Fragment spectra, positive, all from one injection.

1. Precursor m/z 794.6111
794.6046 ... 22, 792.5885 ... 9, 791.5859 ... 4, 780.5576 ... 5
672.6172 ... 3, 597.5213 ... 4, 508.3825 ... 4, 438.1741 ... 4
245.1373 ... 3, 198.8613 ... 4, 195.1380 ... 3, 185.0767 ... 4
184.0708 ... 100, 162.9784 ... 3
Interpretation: ether phosphatidylcholine; PC O-38:5; C46H84NO7P; [M+H]+. Retention 5.2 min.

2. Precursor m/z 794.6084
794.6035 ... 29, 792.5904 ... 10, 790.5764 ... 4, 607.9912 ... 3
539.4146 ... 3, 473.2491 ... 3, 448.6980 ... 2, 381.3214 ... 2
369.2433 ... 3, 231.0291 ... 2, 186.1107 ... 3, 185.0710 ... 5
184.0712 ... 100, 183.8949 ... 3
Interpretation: Level 3: PC O-38:5 | C46H84NO7P | [M+H]+. Sum composition; the individual chains are not resolved. Retention 5.2 min.

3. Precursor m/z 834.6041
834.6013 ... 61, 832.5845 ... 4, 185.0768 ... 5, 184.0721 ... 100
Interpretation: Lipid: PC 40:6 (C48H84NO8P, [M+H]+). Retention 5.2 min.

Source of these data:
Species: Homo sapiens
Acquired on: maXis
Preparation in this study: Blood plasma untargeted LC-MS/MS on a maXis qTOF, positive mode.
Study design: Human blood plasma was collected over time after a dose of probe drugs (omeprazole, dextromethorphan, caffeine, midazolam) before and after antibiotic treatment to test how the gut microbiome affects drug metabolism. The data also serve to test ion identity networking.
Sample: method: LC-MS/MS positive mode maXis; treatment: probe drugs (omeprazole, dextromethorphan, caffeine, midazolam); material: blood plasma; clinical group: before antibiotics; time: 480 min after dosing
Study: INN - Drug Metabolism Blood
Accession: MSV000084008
